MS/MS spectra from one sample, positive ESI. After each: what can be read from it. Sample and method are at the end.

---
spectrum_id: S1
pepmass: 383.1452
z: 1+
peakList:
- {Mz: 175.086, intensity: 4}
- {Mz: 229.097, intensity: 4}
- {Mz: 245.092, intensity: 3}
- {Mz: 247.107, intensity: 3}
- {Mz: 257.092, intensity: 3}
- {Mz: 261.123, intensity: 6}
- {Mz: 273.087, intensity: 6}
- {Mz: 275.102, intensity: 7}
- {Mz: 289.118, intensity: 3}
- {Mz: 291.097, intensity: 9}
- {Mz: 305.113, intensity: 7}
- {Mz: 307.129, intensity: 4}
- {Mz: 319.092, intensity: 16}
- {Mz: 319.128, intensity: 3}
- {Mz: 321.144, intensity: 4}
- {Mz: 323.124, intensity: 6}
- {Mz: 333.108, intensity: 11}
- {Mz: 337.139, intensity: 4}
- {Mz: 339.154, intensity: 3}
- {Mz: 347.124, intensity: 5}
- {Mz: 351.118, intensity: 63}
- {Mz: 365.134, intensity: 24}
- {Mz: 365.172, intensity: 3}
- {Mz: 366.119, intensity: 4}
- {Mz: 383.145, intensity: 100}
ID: Likely formula C17H22N2O8 ([M+H]+, ion C17H23N2O8+). (p = 0.93). Retention time: 2.8 min.
Assigned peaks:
383.145 precursor
366.119 C17H20NO8+ (loss of NH3)
365.134 C17H21N2O7+ (loss of H2O)
351.118 C16H19N2O7+ (loss of CH4O)
347.124 C17H19N2O6+ (loss of 2 H2O)
339.154 C16H23N2O6+ (loss of CO2)
337.139 C16H21N2O6+ (loss of CH2O2)
333.108 C16H17N2O6+ (loss of CH6O2)
323.124 C15H19N2O6+ (loss of C2H4O2)
321.144 C16H21N2O5+ (loss of CH2O3)
319.128 C16H19N2O5+ (loss of CH2O2 + H2O)
319.092 C15H15N2O6+ (loss of C2H8O2)
307.129 C15H19N2O5+ (loss of C2H4O3)
305.113 C15H17N2O5+ (loss of C2H6O3)
291.097 C14H15N2O5+ (loss of C3H8O3)
289.118 C15H17N2O4+ (loss of C2H6O4)
275.102 C14H15N2O4+
273.087 C14H13N2O4+
261.123 C14H17N2O3+
257.092 C14H13N2O3+
247.107 C13H15N2O3+
245.092 C13H13N2O3+
229.097 C13H13N2O2+
175.086 C10H11N2O+

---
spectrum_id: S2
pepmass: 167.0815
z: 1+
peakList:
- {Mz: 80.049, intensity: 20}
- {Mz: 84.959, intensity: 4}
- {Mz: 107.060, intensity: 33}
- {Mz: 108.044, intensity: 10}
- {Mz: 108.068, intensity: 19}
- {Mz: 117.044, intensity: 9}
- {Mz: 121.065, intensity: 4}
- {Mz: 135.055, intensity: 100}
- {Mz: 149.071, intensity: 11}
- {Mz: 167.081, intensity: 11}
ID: Likely formula C8H10N2O2 ([M+H]+, ion C8H11N2O2+). (p = 0.97). Retention time: 2.8 min.
Assigned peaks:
167.081 precursor
149.071 C8H9N2O+ (loss of H2O)
135.055 C7H7N2O+ (loss of CH4O)
117.044 C7H5N2+ (loss of CH6O2)
108.068 C6H8N2+•
108.044 C6H6NO+ (loss of C2H5NO)
107.060 C6H7N2+ (loss of C2H4O2)
80.049 C5H6N+ (loss of C3H5NO2)

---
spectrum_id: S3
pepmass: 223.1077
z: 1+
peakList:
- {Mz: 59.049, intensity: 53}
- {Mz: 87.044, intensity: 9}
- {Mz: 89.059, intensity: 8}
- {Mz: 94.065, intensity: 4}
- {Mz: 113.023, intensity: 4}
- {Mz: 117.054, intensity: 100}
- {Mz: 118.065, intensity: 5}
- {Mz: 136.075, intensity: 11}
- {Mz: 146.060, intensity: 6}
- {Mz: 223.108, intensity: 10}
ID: Likely formula C11H14N2O3 ([M+H]+, ion C11H15N2O3+). (p = 0.94). Retention time: 2.8 min.
Assigned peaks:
223.108 precursor
146.060 C9H8NO+ (loss of C2H7NO2)
136.075 C8H10NO+ (loss of C3H5NO2)
118.065 C8H8N+
117.054 C5H9O3+
113.023 C5H5O3+
94.065 C6H8N+
87.044 C4H7O2+
59.049 C3H7O+

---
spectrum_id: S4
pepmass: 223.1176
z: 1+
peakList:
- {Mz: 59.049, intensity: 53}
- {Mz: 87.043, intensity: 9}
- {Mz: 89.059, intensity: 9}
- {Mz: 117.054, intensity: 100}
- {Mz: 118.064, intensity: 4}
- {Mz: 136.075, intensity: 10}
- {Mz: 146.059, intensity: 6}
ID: Likely formula C9H18O6 ([M+H]+, ion C9H19O6+). (p = 0.99). Retention time: 2.8 min.
Assigned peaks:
117.054 C5H9O3+
89.059 C4H9O2+
87.043 C4H7O2+
59.049 C3H7O+

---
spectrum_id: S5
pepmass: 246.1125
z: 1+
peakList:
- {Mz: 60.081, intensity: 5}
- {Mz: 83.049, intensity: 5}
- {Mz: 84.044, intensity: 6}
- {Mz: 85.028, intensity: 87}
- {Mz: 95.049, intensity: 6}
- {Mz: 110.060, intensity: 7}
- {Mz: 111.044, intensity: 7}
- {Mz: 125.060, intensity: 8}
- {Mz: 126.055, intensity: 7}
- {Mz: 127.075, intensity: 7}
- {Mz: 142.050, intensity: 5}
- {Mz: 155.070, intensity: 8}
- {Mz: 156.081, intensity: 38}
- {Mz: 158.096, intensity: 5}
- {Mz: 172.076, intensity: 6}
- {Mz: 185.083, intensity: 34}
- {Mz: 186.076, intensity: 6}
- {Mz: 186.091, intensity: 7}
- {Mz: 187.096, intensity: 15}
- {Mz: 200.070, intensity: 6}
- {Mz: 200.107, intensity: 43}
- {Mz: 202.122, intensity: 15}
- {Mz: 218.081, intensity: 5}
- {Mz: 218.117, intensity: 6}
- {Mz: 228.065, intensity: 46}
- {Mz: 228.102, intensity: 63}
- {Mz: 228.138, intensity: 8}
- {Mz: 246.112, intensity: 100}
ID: The ion is C14H16NO3+. (p = 1.00). Retention time: 2.8 min.
Assigned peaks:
246.112 precursor
228.102 C14H14NO2+ (loss of H2O)
218.117 C13H16NO2+ (loss of CO)
218.081 C12H12NO3+ (loss of C2H4)
202.122 C13H16NO+ (loss of CO2)
200.107 C13H14NO+ (loss of CH2O2)
200.070 C12H10NO2+ (loss of C2H6O)
186.091 C12H12NO+ (loss of C2H4O2)
185.083 C12H11NO+•
172.076 C11H10NO+ (loss of C3H6O2)
158.096 C11H12N+ (loss of C3H4O3)
156.081 C11H10N+ (loss of C3H6O3)
155.070 C8H11O3+ (loss of C6H5N)
142.050 C6H8NO3+
127.075 C7H11O2+
126.055 C6H8NO2+
125.060 C7H9O2+
111.044 C6H7O2+
110.060 C6H8NO+
95.049 C6H7O+
85.028 C4H5O2+
84.044 C4H6NO+
83.049 C5H7O+
60.081 C3H10N+

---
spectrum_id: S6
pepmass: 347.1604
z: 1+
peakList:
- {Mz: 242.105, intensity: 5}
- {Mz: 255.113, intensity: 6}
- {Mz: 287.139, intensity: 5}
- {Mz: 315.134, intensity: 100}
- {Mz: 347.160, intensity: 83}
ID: The ion is C18H23N2O5+. (p = 1.00). Retention time: 2.8 min.
Assigned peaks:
347.160 precursor
315.134 C17H19N2O4+ (loss of CH4O)
287.139 C16H19N2O3+ (loss of C2H4O2)
255.113 C15H15N2O2+ (loss of C3H8O3)

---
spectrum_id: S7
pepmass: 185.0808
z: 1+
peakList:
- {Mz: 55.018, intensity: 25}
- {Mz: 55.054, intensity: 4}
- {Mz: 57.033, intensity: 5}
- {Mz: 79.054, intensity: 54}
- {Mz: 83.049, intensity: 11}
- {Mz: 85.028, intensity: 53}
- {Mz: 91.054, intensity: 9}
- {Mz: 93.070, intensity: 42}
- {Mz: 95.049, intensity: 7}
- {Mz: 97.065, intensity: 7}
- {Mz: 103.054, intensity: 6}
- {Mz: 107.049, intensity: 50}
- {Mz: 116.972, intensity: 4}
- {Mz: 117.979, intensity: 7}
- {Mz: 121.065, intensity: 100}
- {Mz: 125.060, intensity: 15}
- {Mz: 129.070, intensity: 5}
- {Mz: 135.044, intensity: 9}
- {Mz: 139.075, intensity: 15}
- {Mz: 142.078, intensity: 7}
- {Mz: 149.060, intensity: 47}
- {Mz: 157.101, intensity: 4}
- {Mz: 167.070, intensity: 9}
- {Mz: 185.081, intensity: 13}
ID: The ion is C9H13O4+. (p = 1.00). Retention time: 2.8 min.
Assigned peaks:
185.081 precursor
167.070 C9H11O3+ (loss of H2O)
149.060 C9H9O2+ (loss of 2 H2O)
139.075 C8H11O2+ (loss of CH2O2)
135.044 C8H7O2+ (loss of CH6O2)
125.060 C7H9O2+ (loss of C2H4O2)
121.065 C8H9O+ (loss of CH2O2 + H2O)
107.049 C7H7O+ (loss of C2H6O3)
103.054 C8H7+ (loss of CH6O4)
97.065 C6H9O+ (loss of C3H4O3)
95.049 C6H7O+ (loss of C3H6O3)
93.070 C7H9+ (loss of C2H4O4)
91.054 C7H7+ (loss of C2H6O4)
85.028 C4H5O2+
83.049 C5H7O+
79.054 C6H7+
57.033 C3H5O+
55.054 C4H7+
55.018 C3H3O+

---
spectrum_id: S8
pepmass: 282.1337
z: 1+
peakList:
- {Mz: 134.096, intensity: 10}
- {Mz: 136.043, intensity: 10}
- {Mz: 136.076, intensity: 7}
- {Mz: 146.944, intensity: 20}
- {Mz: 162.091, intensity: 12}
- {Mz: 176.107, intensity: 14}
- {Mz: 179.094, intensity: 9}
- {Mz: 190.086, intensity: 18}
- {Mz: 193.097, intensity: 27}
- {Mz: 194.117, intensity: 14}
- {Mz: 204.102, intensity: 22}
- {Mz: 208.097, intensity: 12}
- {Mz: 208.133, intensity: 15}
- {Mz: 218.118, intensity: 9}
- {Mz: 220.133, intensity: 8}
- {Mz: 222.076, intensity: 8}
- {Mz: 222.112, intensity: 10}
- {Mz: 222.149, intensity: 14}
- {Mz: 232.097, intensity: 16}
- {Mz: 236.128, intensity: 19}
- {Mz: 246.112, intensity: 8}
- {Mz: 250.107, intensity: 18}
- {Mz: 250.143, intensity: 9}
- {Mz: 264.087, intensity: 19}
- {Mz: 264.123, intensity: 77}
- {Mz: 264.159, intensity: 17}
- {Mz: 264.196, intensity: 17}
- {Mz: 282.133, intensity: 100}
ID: Likely formula C14H19NO5 ([M+H]+, ion C14H20NO5+). (p = 0.91). Retention time: 2.8 min.
Assigned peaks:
282.133 precursor
264.123 C14H18NO4+ (loss of H2O)
250.107 C13H16NO4+ (loss of CH4O)
246.112 C14H16NO3+ (loss of 2 H2O)
236.128 C13H18NO3+ (loss of CH2O2)
232.097 C13H14NO3+ (loss of CH6O2)
222.112 C12H16NO3+ (loss of C2H4O2)
222.076 C11H12NO4+ (loss of C3H8O)
220.133 C13H18NO2+ (loss of CH2O3)
218.118 C13H16NO2+ (loss of CH2O2 + H2O)
208.133 C12H18NO2+ (loss of C2H2O3)
208.097 C11H14NO3+ (loss of C3H6O2)
204.102 C12H14NO2+ (loss of C2H6O3)
194.117 C11H16NO2+ (loss of C3H4O3)
190.086 C11H12NO2+ (loss of C3H8O3)
179.094 C10H13NO2+•
176.107 C11H14NO+
162.091 C10H12NO+
136.076 C8H10NO+
134.096 C9H12N+

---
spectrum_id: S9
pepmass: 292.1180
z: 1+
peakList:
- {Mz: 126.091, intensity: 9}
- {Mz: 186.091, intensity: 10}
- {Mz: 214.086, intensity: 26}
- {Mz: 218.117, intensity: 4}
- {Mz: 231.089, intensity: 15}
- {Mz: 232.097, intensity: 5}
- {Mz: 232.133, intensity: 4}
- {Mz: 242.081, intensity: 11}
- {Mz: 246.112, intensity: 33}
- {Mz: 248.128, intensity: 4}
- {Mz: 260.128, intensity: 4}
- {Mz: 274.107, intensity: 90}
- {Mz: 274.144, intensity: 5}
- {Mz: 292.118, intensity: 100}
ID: The ion is C15H18NO5+. (p = 1.00). Retention time: 2.8 min.
Assigned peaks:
292.118 precursor
274.107 C15H16NO4+ (loss of H2O)
248.128 C14H18NO3+ (loss of CO2)
246.112 C14H16NO3+ (loss of CH2O2)
242.081 C14H12NO3+ (loss of CH6O2)
232.097 C13H14NO3+ (loss of C2H4O2)
231.089 C13H13NO3+•
218.117 C13H16NO2+ (loss of C2H2O3)
214.086 C13H12NO2+ (loss of C2H6O3)
186.091 C12H12NO+
126.091 C7H12NO+

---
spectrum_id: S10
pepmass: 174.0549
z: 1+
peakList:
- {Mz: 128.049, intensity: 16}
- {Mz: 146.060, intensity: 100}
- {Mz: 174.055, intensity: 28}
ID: Likely formula C10H7NO2 ([M+H]+, ion C10H8NO2+). (p = 0.98). Retention time: 2.9 min.
Assigned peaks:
174.055 precursor
146.060 C9H8NO+ (loss of CO)
128.049 C9H6N+ (loss of CH2O2)
Chance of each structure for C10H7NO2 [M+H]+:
0.26 2-quinolinecarboxylic acid, O=C(O)c1ccc2ccccc2n1
0.08 N-Phenylmaleimide, O=C1C=CC(=O)N1c1ccccc1
0.66 none of these

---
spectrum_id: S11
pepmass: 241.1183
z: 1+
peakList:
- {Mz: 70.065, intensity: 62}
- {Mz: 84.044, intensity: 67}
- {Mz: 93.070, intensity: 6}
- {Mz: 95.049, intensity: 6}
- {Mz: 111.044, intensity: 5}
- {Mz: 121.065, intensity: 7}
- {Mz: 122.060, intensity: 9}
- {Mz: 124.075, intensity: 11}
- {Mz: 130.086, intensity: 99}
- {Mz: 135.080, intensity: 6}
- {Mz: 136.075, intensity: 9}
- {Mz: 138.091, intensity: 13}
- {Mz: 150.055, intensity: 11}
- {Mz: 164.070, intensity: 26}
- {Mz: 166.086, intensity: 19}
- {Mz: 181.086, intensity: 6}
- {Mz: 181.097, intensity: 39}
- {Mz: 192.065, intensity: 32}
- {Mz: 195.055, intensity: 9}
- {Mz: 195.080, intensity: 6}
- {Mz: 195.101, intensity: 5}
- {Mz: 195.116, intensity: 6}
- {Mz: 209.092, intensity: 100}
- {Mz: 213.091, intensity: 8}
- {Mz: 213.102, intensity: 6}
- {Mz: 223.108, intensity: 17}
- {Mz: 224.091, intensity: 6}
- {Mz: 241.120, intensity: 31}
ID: The ion is C11H17N2O4+. Likely class: Carboxylic acids and derivatives. (p = 1.00). Retention time: 2.9 min.
Assigned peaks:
241.120 precursor
224.091 C11H14NO4+ (loss of NH3)
223.108 C11H15N2O3+ (loss of H2O)
209.092 C10H13N2O3+ (loss of CH4O)
192.065 C10H10NO3+ (loss of CH7NO)
181.097 C9H13N2O2+ (loss of C2H4O2)
181.086 C10H13O3+ (loss of CH4N2O)
166.086 C9H12NO2+ (loss of C2H5NO2)
164.070 C9H10NO2+ (loss of C2H7NO2)
150.055 C8H8NO2+ (loss of C3H9NO2)
138.091 C8H12NO+
136.075 C8H10NO+
135.080 C9H11O+
130.086 C6H12NO2+
124.075 C7H10NO+
122.060 C7H8NO+
121.065 C8H9O+
111.044 C6H7O2+
95.049 C6H7O+
93.070 C7H9+
84.044 C4H6NO+
70.065 C4H8N+

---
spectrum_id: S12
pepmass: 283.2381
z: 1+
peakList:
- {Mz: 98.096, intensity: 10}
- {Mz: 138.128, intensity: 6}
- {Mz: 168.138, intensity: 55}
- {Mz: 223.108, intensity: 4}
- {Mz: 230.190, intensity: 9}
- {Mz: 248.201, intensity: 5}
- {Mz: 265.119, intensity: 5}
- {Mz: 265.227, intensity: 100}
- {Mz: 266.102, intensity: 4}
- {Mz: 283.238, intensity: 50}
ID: The ion is C16H31N2O2+. (p = 0.91). Retention time: 2.9 min.
Assigned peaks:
283.238 precursor
265.227 C16H29N2O+ (loss of H2O)
248.201 C16H26NO+ (loss of H2O + NH3)
230.190 C16H24N+ (loss of 2 H2O + NH3)
168.138 C10H18NO+
138.128 C9H16N+
98.096 C6H12N+

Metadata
Acquired on: Orbitrap Fusion Lumos
Study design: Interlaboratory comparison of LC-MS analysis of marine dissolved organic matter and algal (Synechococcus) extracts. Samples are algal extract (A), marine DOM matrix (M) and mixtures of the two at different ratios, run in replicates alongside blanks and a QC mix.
Sample: method: positive mode, MS2, Orbitrap Fusion Lumos; material: algal extract mixed with marine dissolved organic matter
Project: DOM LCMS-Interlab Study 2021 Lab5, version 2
